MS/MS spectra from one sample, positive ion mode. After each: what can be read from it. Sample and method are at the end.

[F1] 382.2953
81.0700:2 95.0855:4[C7H11+] 109.1012:11[C8H13+] 119.0855:2 137.0961:3 154.1226:100[C9H16NO+] 172.1332:77[C9H18NO2+] 210.1852:4[C13H24NO+] 364.2882:5
What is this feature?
The ion is C22H40NO4+. (p = 0.99). RT 595 s.

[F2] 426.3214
81.0701:6[C6H9+] 95.0855:5[C7H11+] 107.0855:6[C8H11+] 163.0754:4[C10H11O2+] 180.1747:6[C12H22N+] 182.1540:100[C11H20NO+] 196.1696:16[C12H22NO+] 200.1645:46[C11H22NO2+] 210.1853:14[C13H24NO+] 214.1802:6[C12H24NO2+] 226.1802:15[C13H24NO2+] 228.1960:5[C13H26NO2+] 390.3004:11[C24H40NO3+] 408.3118:21[C24H42NO4+]
Best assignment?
The ion is C24H44NO5+. (p = 0.99). RT 593 s.

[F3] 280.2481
89.0598:74 107.0704:5[C4H11O3+] 133.0860:16 151.0966:100[C6H15O4+] 263.2221:8[C14H31O4+]
What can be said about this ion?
Likely formula C14H30O4 ([M+NH4]+, ion C14H34NO4+). Likely class: Organooxygen compounds. (p = 0.99). RT 577 s.
Possible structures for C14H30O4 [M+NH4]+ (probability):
  2-[2-(2-octoxyethoxy)ethoxy]ethanol, CCCCCCCCOCCOCCOCCO 43%
  not listed 57%

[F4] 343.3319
88.0757:3 275.2007:2 282.2792:100[C18H36NO+] 326.3055:15[C20H40NO2+]
Best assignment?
Likely formula C20H42N2O2 ([M+H]+, ion C20H43N2O2+). (p = 0.99). RT 588 s.
Possible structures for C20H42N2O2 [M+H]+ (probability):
  N-[2-(2-hydroxyethylamino)ethyl]hexadecanamide, CCCCCCCCCCCCCCCC(=O)NCCNCCO 16%
  CCCCCCCCCCCCCCCC(=O)N(CCN)CCO (in silico) 6%
  not listed 78%

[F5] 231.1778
77.0058:7[C2H5OS+] 81.0701:4[C6H9+] 83.0857:10[C6H11+] 87.0263:6[C4H7S+] 91.0212:3[C3H7OS+] 95.0856:5[C7H11+] 97.1012:11[C7H13+] 101.0421:3[C5H9S+] 109.1012:3[C8H13+] 111.1169:4[C8H15+] 115.0577:3[C6H11S+] 129.0733:3[C7H13S+] 131.1262:3 231.1778:100[C13H27OS+ (precursor)]
What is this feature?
Likely formula C13H26OS ([M+H]+, ion C13H27OS+). (p = 0.96). RT 601 s.

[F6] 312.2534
81.0700:8[C6H9+] 95.0855:15[C7H11+] 109.1012:21[C8H13+] 119.0855:6[C9H11+] 140.1070:16[C8H14NO+] 154.1227:92[C9H16NO+] 158.1177:10[C8H16NO2+] 161.1327:8[C12H17+] 172.1333:100[C9H18NO2+] 267.1778:56 267.2683:15 270.1852:8 277.2164:13[C18H29O2+] 295.1905:8
Best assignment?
The ion is C18H34NO3+. (p = 1.00). RT 600 s.

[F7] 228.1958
81.0700:42[C6H9+] 83.0856:36[C6H11+] 93.0699:13[C7H9+] 95.0855:100[C7H11+] 97.1012:28[C7H13+] 109.1012:66[C8H13+] 119.0855:19[C9H11+] 133.1011:23[C10H13+] 147.1168:13[C11H15+] 151.1481:11[C11H19+] 175.1481:74[C13H19+] 193.1586:32[C13H21O+] 211.1693:11[C13H23O2+] 228.1959:15[C13H26NO2+ (precursor)]
What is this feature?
The ion is C13H26NO2+. Likely class: Fatty Acyls. (p = 1.00). RT 565 s.

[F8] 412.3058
81.0701:5[C6H9+] 89.0598:12 107.0855:6[C8H11+] 133.0859:7 168.1383:100[C10H18NO+] 180.1748:5[C12H22N+] 182.1540:14[C11H20NO+] 186.1489:49[C10H20NO2+] 196.1695:12[C12H22NO+] 200.1645:7[C11H22NO2+] 214.1801:5[C12H24NO2+] 226.1802:14[C13H24NO2+] 376.2846:13[C23H38NO3+] 394.2958:23[C23H40NO4+]
Identity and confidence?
Likely formula C23H41NO5 ([M+H]+, ion C23H42NO5+). (p = 0.95). RT 581 s.

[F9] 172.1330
81.0701:3[C6H9+] 91.0543:6[C7H7+] 93.0699:5[C7H9+] 95.0855:10[C7H11+] 109.1012:53[C8H13+] 111.0804:3 111.1168:4 119.0856:10[C9H11+] 126.1277:2[C8H16N+] 136.1120:6[C9H14N+] 137.0961:12[C9H13O+] 154.1227:100[C9H16NO+] 155.1067:4[C9H15O2+] 172.1332:35[C9H18NO2+ (precursor)]
Annotation?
Putatively gabapentin (C9H17NO2, [M+H]+): C1(CN)(CC(=O)O)CCCCC1. Class: Organic acids and derivatives / Carboxylic acids and derivatives. RT 569 s.

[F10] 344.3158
81.0687:10 93.0685:7 95.0841:13 109.0998:8 153.0911:6[C9H13O2+] 155.1065:10[C9H15O2+] 278.2846:22[C19H36N+] 288.2686:8 290.2845:8[C20H36N+] 291.1957:7 306.2794:11 308.2950:100[C20H38NO+] 309.2077:8 326.2848:12
What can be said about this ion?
Likely formula C20H41NO3 ([M+H]+, ion C20H42NO3+). (p = 0.97). RT 576 s.

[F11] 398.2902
81.0700:5[C6H9+] 93.0701:5[C7H9+] 95.0856:8[C7H11+] 107.0856:7[C8H11+] 109.1012:10[C8H13+] 119.0854:6[C9H11+] 130.1227:7[C7H16NO+] 140.1071:9[C8H14NO+] 149.0600:9[C9H9O2+] 154.1228:100[C9H16NO+] 172.1333:49[C9H18NO2+] 186.1493:5[C10H20NO2+] 380.2800:5[C22H38NO4+] 380.3263:15
Identity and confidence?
Likely formula C22H39NO5 ([M+H]+, ion C22H40NO5+). (p = 0.89). RT 596 s.

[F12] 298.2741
95.0855:8[C7H11+] 101.0598:4[C5H9O2+] 105.0336:5 107.0855:4 109.1012:17[C8H13+] 119.0856:4[C9H11+] 137.0962:5[C9H13O+] 149.0962:7[C10H13O+] 154.1227:91[C9H16NO+] 163.0754:13 172.1332:100[C9H18NO2+] 253.1621:10 263.2000:6 280.2634:12[C18H34NO+]
Which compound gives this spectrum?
The ion is C18H36NO2+. (p = 1.00). RT 581 s.

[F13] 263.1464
83.0857:5[C6H11+] 149.0419:2[C9H9S+] 151.0577:3[C9H11S+] 161.0419:7[C10H9S+] 163.0577:5[C10H11S+] 175.0576:23[C11H11S+] 177.0732:5[C11H13S+] 189.0732:25[C12H13S+] 203.0889:14[C13H15S+] 212.1559:3[C16H20+•] 217.1045:4[C14H17S+] 245.1350:4 246.1436:2 263.1464:100[C16H23OS+ (precursor)]
Which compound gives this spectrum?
The ion is C16H23OS+. (p = 0.91). RT 582 s.

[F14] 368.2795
81.0701:10[C6H9+] 95.0856:17[C7H11+] 107.0855:13[C8H11+] 109.1013:16[C8H13+] 154.1228:100[C9H16NO+] 165.0910:13[C10H13O2+] 168.1385:30[C10H18NO+] 172.1333:75[C9H18NO2+] 182.1542:26[C11H20NO+] 186.1489:22[C10H20NO2+] 196.1696:49[C12H22NO+] 200.1646:14[C11H22NO2+] 214.1803:24[C12H24NO2+] 350.2842:34
Identity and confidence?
The ion is C21H38NO4+. (p = 0.99). RT 572 s.

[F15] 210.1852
83.0856:17[C6H11+] 128.1070:64[C7H14NO+] 139.1230:3 167.1541:1 210.1852:100[C13H24NO+ (precursor)]
Identity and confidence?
Likely formula C13H23NO ([M+H]+, ion C13H24NO+). (p = 0.91). RT 592 s.

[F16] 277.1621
83.0857:4[C6H11+] 97.1012:5[C7H13+] 149.0420:3[C9H9S+] 161.0420:5[C10H9S+] 163.0576:4[C10H11S+] 167.0526:2[C9H11OS+] 175.0576:10[C11H11S+] 177.0734:4[C11H13S+] 189.0733:17[C12H13S+] 191.0889:3[C12H15S+] 203.0888:13[C13H15S+] 217.1046:6[C14H17S+] 231.1203:3[C15H19S+] 277.1621:100[C17H25OS+ (precursor)]
Best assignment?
The ion is C17H25OS+. (p = 0.91). RT 600 s.

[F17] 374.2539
95.0491:3 111.0804:17[C7H11O+] 153.0910:100[C9H13O2+] 171.1015:37[C9H15O3+]
What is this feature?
The ion is C19H36NO6+. (p = 0.98). RT 597 s.

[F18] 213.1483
81.0701:16[C6H9+] 88.0759:16 91.0542:16[C7H7+] 93.0700:22[C7H9+] 95.0856:28[C7H11+] 99.0441:100[C5H7O2+] 103.0389:22[C4H7O3+] 107.0856:14[C8H11+] 109.1012:29[C8H13+] 119.0855:24[C9H11+] 121.1014:13[C9H13+] 123.1168:13[C9H15+] 181.1223:14[C11H17O2+] 213.1473:74[C12H21O3+ (precursor)]
What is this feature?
The ion is C12H21O3+. (p = 1.00). RT 563 s.

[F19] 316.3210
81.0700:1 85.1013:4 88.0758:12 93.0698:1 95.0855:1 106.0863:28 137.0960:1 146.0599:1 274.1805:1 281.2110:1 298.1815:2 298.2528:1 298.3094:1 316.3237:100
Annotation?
Unknown. RT 573 s.

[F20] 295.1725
79.0544:3 87.0263:3 105.0699:24[C8H9+] 133.0648:37[C9H9O+] 134.0726:18[C9H10O+•] 135.0804:100[C9H11O+] 143.0888:4 149.0233:20 151.0753:20[C9H11O2+] 165.0369:46[C9H9OS+] 167.0525:12[C9H11OS+] 179.0525:16[C10H11OS+] 277.1620:20[C17H25OS+] 295.1729:16[C17H27O2S+ (precursor)]
What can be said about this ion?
Best ion formula, uncertain: C17H27O2S+. (p = 0.79). RT 563 s.

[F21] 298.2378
81.0700:2 95.0855:4[C7H11+] 101.0597:5[C5H9O2+] 105.0335:5[C7H5O+] 109.1012:13[C8H13+] 111.1168:2 119.0855:3 136.1120:2 137.0961:4 154.1226:91[C9H16NO+] 163.0753:11[C10H11O2+] 172.1331:100[C9H18NO2+] 253.1619:3 280.2630:7
Which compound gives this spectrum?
The ion is C17H32NO3+. (p = 1.00). RT 580 s.

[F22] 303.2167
81.0700:32[C6H9+] 83.0858:30[C6H11+] 95.0856:36[C7H11+] 97.0649:29[C6H9O+] 109.1012:68[C8H13+] 111.0441:92[C6H7O2+] 113.0597:48[C6H9O2+] 115.0754:100[C6H11O2+] 117.0546:66[C5H9O3+] 129.0547:63[C6H9O3+] 143.0704:37[C7H11O3+] 161.0811:49[C7H13O4+] 213.1485:84[C12H21O3+] 285.2234:40
Best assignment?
Likely formula C16H30O5 ([M+H]+, ion C16H31O5+). (p = 0.96). RT 575 s.

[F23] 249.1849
107.0855:9[C8H11+] 133.1012:11[C10H13+] 147.1169:11[C11H15+] 161.1325:8[C12H17+] 163.1482:15[C12H19+] 173.1325:12[C13H17+] 177.1638:7[C13H21+] 189.1639:10[C14H21+] 203.1795:14[C15H23+] 207.1744:8[C14H23O+] 213.1638:34[C16H21+] 221.1900:7[C15H25O+] 231.1745:22[C16H23O+] 249.1849:100[C16H25O2+ (precursor)]
Identity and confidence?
The ion is C16H25O2+. (p = 1.00). RT 599 s.

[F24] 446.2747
101.0599:9[C5H9O2+] 111.0441:24[C6H7O2+] 123.1168:18[C9H15+] 129.0546:26[C6H9O3+] 147.0651:12[C6H11O4+] 151.1118:56[C10H15O+] 154.1228:12[C9H16NO+] 155.1262:9 172.1334:13[C9H18NO2+] 183.1015:16[C10H15O3+] 201.1122:66[C10H17O4+] 329.1602:12[C16H25O7+] 401.2175:45[C20H33O8+] 446.2741:100[C22H40NO8+ (precursor)]
Annotation?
Likely formula C22H36O8 ([M+NH4]+, ion C22H40NO8+). (p = 0.90). RT 576 s.

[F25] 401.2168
83.0493:9[C5H7O+] 101.0598:36[C5H9O2+] 111.0441:62[C6H7O2+] 115.0866:4 129.0546:74[C6H9O3+] 147.0652:45[C6H11O4+] 183.1017:32[C10H15O3+] 200.1647:2 201.1122:100[C10H17O4+] 255.1593:7[C14H23O4+] 311.1492:2 329.1594:4 401.2184:6[C20H33O8+ (precursor)]
What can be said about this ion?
The ion is C20H33O8+. (p = 1.00). RT 577 s.

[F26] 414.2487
95.0492:3 95.0855:2 105.0335:10[C7H5O+] 109.1012:8[C8H13+] 119.0855:3 137.0961:5[C9H13O+] 149.0598:100[C9H9O2+] 155.1066:9[C9H15O2+] 172.1333:7[C9H18NO2+] 173.1173:12[C9H17O3+] 187.1329:5[C10H19O3+] 193.0860:4 199.1328:4[C11H19O3+] 347.1853:4[C20H27O5+]
What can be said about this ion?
The ion is C21H36NO7+. (p = 0.95). RT 583 s.

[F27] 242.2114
81.0701:14[C6H9+] 83.0857:9[C6H11+] 85.1013:5[C6H13+] 93.0699:8[C7H9+] 95.0855:27[C7H11+] 97.1012:4[C7H13+] 107.0855:5[C8H11+] 109.1012:15[C8H13+] 119.0856:6[C9H11+] 133.1010:7[C10H13+] 175.1482:13[C13H19+] 210.1853:27[C13H24NO+] 225.1848:10[C14H25O2+] 242.2115:100[C14H28NO2+ (precursor)]
What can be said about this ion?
The ion is C14H28NO2+. (p = 1.00). RT 565 s.

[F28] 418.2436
83.0492:4[C5H7O+] 101.0597:20[C5H9O2+] 109.1012:6[C8H13+] 111.0441:40[C6H7O2+] 129.0546:52[C6H9O3+] 147.0652:36[C6H11O4+] 173.1175:4 183.1017:28[C10H15O3+] 201.1122:100[C10H17O4+] 229.1436:12[C12H21O4+] 255.1593:5[C14H23O4+] 325.0294:8 329.1597:12[C16H25O7+] 401.2171:37[C20H33O8+]
Identity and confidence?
The ion is C20H36NO8+. (p = 1.00). RT 582 s.

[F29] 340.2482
95.0855:100[C7H11+] 109.1012:10[C8H13+] 113.0961:10[C7H13O+] 121.1012:11[C9H13+] 135.0804:8[C9H11O+] 135.1167:7[C10H15+] 154.1226:14[C9H16NO+] 161.0960:7[C11H13O+] 181.1222:15[C11H17O2+] 186.1489:20[C10H20NO2+] 209.1171:15[C12H17O3+] 229.1591:11[C16H21O+] 287.2005:34[C19H27O2+] 305.2111:87[C19H29O3+]
What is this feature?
The ion is C19H34NO4+. (p = 1.00). RT 570 s.

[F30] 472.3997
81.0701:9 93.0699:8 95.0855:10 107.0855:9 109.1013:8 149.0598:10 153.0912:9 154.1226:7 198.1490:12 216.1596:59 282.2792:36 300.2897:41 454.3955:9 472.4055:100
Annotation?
Unassigned. RT 598 s.

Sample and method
Source given for the study: environmental samples
Mass spectrometer: Q Exactive
Study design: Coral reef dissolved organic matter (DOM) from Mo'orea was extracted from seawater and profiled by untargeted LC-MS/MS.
Method: Q Exactive LC-MS/MS, PPL extract
Setting: coral reef, Mo'orea
Material: seawater DOM (PPL extract)
Data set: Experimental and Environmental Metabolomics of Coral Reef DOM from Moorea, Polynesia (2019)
